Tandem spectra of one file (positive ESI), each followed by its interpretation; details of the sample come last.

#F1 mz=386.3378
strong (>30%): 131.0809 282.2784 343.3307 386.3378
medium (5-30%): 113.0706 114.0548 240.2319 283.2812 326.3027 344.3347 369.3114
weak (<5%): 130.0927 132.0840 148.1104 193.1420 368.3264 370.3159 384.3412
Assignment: C21H44N3O3+; most likely C21H43N3O3 as [M+H]+. No structure assigned. tR 6.2 min.
Fragment ions: 113.0706 = C5H9N2O+ | 114.0548 = C5H8NO2+ | 131.0809 = C5H11N2O2+ | 240.2319 = C15H30NO+ | 282.2784 = C18H36NO+ | 326.3027 = C20H40NO2+ (CH4N2O lost) | 343.3307 = C20H43N2O2+ (HNCO lost) | 368.3264 = C21H42N3O2+ (H2O lost) | 386.3378 = C21H44N3O3+ precursor
Candidates for C21H43N3O3 [M+H]+, with the chance of each: CCCCCCCCCCCCCCCC(=O)NCCN(CCO)C(N)=O (in silico) 0.21 | other 0.79

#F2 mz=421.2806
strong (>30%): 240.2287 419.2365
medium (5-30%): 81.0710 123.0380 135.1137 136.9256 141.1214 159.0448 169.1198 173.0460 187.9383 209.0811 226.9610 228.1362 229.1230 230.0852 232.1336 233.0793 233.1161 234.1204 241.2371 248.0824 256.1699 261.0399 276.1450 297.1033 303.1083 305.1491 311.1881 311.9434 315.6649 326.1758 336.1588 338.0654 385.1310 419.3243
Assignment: Unknown. tR 4.4 min.

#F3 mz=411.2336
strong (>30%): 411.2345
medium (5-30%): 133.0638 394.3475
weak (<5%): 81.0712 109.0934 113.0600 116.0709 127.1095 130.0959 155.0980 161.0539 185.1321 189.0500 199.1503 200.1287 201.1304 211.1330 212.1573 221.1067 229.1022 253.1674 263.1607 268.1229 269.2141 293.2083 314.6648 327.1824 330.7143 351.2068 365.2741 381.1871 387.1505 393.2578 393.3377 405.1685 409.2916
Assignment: Unassigned. tR 5.4 min.

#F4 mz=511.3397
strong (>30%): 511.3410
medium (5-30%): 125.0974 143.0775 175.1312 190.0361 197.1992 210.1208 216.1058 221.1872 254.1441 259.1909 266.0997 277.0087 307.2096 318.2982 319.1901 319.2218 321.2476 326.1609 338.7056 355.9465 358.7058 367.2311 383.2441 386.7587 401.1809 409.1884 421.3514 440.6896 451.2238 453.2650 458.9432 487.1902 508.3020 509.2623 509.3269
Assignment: No confident match or formula. tR 5.4 min.

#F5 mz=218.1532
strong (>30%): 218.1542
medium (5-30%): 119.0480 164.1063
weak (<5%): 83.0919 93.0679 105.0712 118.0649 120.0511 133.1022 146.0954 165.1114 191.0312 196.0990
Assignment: C14H20NO+; most likely C14H19NO as [M+H]+. No structure assigned. tR 4.7 min.
Fragment ions: 118.0649 = C8H8N+ | 119.0480 = C8H7O+ (C6H13N lost) | 146.0954 = C10H12N+ (C4H8O lost) | 164.1063 = C10H14NO+ (C4H6 lost) | 218.1542 = C14H20NO+ precursor

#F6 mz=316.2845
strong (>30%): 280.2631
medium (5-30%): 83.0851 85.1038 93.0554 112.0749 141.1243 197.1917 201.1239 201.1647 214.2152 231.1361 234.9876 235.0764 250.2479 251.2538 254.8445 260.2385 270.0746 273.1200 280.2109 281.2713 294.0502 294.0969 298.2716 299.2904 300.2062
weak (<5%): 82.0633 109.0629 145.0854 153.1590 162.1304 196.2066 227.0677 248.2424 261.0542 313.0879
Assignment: Composition C18H38NO3+; not identified further. tR 4.8 min.
Fragment ions: 83.0851 = C6H11+ | 112.0749 = C6H10NO+ | 145.0854 = C7H13O3+ | 214.2152 = C13H28NO+ | 280.2631 = C18H34NO+ (2 H2O lost) | 298.2716 = C18H36NO2+ (H2O lost)
Candidates, with the chance of each: FA 18:1+1O, CCCCCCCCC1OC1CCCCCCCC(=O)O as [M+NH4]+ 0.26 | Prosopine, CC(O)CCCCCCCCCCC1CCC(O)C(CO)N1 as [M+H]+ 0.08 | 2-(hydroxymethyl)-5-tridecylpyrrolidine-3,4-diol, CCCCCCCCCCCCCC1NC(CO)C(O)C1O as [M+H]+ 0.07 | other 0.59

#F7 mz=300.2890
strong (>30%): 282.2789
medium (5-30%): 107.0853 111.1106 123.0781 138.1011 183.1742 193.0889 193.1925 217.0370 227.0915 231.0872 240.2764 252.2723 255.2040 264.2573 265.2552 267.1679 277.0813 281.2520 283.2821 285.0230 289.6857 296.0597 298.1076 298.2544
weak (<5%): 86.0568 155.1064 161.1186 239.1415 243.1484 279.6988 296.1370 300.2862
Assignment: Composition C18H38NO2+; not identified further. tR 5.4 min.
Fragment ions: 107.0853 = C8H11+ | 155.1064 = C9H15O2+ | 183.1742 = C12H23O+ | 282.2789 = C18H36NO+ (H2O lost) | 300.2862 = C18H38NO2+ precursor
Candidates for C18H37NO2 [M+H]+, with the chance of each: 3-dehydro-sphinganine, CCCCCCCCCCCCCCCC(=O)C(N)CO 0.14 | other 0.86

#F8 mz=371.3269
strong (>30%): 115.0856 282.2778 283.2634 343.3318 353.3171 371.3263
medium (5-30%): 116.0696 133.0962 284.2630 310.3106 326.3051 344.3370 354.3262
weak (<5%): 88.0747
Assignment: Composition C21H43N2O3+; not identified further. tR 6.3 min.
Fragment ions: 88.0747 = C4H10NO+ | 115.0856 = C5H11N2O+ | 116.0696 = C5H10NO2+ | 133.0962 = C5H13N2O2+ | 282.2778 = C18H36NO+ (C3H7NO2 lost) | 326.3051 = C20H40NO2+ (CH3NO lost) | 371.3263 = C21H43N2O3+ precursor

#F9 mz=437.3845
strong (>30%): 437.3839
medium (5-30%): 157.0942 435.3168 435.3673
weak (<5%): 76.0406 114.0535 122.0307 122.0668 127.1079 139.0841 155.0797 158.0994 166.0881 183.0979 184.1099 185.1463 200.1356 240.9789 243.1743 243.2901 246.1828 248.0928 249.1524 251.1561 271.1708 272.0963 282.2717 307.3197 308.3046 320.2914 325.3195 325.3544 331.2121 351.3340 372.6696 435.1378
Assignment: Unassigned. tR 5.6 min.

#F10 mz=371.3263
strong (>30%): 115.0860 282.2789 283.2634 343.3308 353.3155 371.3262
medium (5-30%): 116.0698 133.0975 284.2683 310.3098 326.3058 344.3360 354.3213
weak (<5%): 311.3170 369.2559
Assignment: Composition C21H43N2O3+; not identified further. tR 6.3 min.
Fragment ions: 115.0860 = C5H11N2O+ | 116.0698 = C5H10NO2+ | 282.2789 = C18H36NO+ (C3H7NO2 lost) | 310.3098 = C20H40NO+ (CH3NO2 lost) | 343.3308 = C20H43N2O2+ (CO lost) | 353.3155 = C21H41N2O2+ (H2O lost) | 371.3262 = C21H43N2O3+ precursor

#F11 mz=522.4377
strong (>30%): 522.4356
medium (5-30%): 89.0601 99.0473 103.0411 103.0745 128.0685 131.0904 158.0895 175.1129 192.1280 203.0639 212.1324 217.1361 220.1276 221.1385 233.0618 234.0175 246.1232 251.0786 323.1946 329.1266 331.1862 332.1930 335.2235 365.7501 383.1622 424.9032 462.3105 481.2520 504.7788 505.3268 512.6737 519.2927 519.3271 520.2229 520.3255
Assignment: No annotation. tR 5.2 min.

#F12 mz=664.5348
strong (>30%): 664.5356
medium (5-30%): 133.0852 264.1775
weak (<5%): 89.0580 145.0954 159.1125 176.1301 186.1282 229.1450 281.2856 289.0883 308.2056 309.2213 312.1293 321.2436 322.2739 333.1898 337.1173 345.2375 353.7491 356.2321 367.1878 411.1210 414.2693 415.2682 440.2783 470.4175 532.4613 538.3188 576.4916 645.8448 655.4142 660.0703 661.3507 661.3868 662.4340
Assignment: Not annotated. tR 5.9 min.
